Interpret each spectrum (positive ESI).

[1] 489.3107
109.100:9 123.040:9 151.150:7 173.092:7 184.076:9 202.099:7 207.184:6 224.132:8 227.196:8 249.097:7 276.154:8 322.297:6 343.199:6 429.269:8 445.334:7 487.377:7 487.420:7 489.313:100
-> Not annotated. RT 535 s.

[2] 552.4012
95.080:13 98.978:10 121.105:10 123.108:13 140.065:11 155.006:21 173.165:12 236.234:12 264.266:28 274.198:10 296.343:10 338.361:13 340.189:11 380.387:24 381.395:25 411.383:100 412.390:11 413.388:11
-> LPE 23:0, C28H58NO7P, [M+H]+; lysophosphatidylethanolamine by its class-specific fragments. RT 560 s.

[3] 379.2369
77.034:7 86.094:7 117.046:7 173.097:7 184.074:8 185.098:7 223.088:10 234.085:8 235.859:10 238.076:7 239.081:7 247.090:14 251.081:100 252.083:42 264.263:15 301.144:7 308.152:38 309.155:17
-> Likely formula C24H30N2O2 ([M+H]+, ion C24H31N2O2+). RT 573 s.
Chance of each structure for C24H30N2O2 [M+H]+: 1,4-bis(pentylamino)anthracene-9,10-dione, CCCCCNc1ccc(NCCCCC)c2c1C(=O)c1ccccc1C2=O 0.24; CCCCCNc1ccc(NCCC(C)C)c2c1C(=O)c1ccccc1C2=O (in silico) 0.08; 1,4-bis(3-methylbutylamino)anthracene-9,10-dione, CC(C)CCNc1ccc(NCCC(C)C)c2c1C(=O)c1ccccc1C2=O 0.04; not listed 0.64

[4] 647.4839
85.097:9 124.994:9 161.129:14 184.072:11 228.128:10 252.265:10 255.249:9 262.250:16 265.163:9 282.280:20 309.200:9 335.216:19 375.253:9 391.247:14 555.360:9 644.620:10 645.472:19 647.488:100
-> No confident match or formula. RT 613 s.

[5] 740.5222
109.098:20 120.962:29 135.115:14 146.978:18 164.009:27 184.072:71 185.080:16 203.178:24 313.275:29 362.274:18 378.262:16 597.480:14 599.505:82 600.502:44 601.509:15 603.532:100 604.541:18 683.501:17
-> The ion is C41H75NO8P+. Class: Glycerophospholipids. RT 621 s.

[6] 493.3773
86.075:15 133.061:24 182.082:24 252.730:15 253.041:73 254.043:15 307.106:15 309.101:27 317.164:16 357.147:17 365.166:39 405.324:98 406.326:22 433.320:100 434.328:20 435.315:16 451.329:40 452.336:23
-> Not annotated. RT 623 s.

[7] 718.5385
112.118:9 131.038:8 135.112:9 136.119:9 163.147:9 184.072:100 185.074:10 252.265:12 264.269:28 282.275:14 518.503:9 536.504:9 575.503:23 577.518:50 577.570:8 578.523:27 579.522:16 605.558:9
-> The ion is C39H77NO8P+. RT 636 s.

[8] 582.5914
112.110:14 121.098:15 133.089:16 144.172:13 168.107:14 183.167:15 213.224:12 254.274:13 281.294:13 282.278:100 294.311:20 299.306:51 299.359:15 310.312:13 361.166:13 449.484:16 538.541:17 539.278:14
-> The ion is C36H76N3O2+. This ion alone may not settle the call. RT 638 s.

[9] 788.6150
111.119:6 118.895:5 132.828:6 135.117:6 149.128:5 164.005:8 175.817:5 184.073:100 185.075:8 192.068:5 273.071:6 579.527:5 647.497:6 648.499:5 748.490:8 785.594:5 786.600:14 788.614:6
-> Peaks explained: 648.499 C35H71NO7P+, 647.497 C36H72O7P+, 135.117 C10H15+. PC 36:1, C44H86NO8P, [M+H]+; phosphatidylcholine by its class-specific fragments. RT 731 s.

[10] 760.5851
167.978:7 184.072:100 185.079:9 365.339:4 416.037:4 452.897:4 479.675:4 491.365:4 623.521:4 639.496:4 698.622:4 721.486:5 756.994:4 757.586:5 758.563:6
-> Fragments are those of a phosphatidylcholine. Mass fits PC 34:1, C42H82NO8P, as [M+H]+. RT 736 s.

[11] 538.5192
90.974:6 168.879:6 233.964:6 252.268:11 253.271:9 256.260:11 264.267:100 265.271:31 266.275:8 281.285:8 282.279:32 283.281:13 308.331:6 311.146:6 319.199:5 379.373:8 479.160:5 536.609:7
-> Main product ions: 308.331 C21H42N+, 282.279 C18H36NO+, 281.285 C19H37O+, 264.267 C18H34N+, 252.268 C17H34N+. Fragments are those of a ceramide. Mass fits Cer 18:1;O2/16:0, C34H67NO3, as [M+H]+. RT 750 s.

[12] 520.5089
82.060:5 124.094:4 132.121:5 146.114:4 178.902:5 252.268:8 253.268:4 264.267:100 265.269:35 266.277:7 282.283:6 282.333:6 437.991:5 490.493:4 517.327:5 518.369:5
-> Peaks explained: 490.493 C33H64NO+, 264.267 C18H34N+, 252.268 C17H34N+. Fragments are those of a ceramide. Mass fits Cer 18:1;O2/16:0, C34H67NO3, as [M+H-H2O]+. RT 756 s.

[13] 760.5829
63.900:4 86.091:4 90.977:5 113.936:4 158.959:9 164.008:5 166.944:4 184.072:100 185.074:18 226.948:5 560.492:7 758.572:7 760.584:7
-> Fragments are those of a phosphatidylcholine. Mass fits PC 34:1, C42H82NO8P, as [M+H]+. Sum composition; the individual chains are not resolved. RT 760 s.

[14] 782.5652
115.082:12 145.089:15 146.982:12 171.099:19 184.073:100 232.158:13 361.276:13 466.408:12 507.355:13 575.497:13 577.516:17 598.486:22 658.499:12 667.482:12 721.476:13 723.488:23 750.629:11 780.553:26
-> The ion is C42H82NNaO8P+. Class: Glycerophospholipids. This ion alone may not settle the call. RT 764 s.

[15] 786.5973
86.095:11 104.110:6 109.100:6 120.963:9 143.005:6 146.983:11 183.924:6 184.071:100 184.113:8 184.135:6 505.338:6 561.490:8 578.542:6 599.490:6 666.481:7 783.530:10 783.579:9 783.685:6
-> Main product ions: 561.490 C36H65O4+, 184.113 C13H14N+, 146.983 C4H4O4P+. The ion is C44H85NO8P+. Class: Glycerophospholipids. RT 767 s.

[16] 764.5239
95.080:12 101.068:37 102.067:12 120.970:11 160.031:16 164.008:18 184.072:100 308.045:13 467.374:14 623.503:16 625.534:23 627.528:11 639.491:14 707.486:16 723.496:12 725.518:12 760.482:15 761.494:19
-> Tentative composition C43H75NO8P+. Class: Glycerophospholipids. RT 770 s.

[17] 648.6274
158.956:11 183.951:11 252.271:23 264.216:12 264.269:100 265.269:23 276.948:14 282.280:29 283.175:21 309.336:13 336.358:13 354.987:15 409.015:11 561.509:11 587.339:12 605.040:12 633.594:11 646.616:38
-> Fragments are those of a ceramide. Mass fits Cer 18:1;O2/24:1, C42H81NO3, as [M+H]+. RT 775 s.

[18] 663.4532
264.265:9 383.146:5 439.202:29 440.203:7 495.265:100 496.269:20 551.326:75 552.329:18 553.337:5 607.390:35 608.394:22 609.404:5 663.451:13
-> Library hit: Tris(2,4-di-tert-butylphenyl)phosphate; C42H63O4P; [M+H]+; CC(C)(C)c1ccc(OP(=O)(Oc2ccc(C(C)(C)C)cc2C(C)(C)C)Oc2ccc(C(C)(C)C)cc2C(C)(C)C)c(C(C)(C)C)c1. A positional isomer or stereoisomer could give the same spectrum. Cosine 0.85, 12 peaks. RT 779 s.

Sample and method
Species named by the depositors: Homo sapiens
MS platform: maXis
Preparation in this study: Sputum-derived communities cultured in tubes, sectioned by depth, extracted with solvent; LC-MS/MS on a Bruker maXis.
Sample metadata: material: sputum culture section
Data set: 3D WinCF Tubes
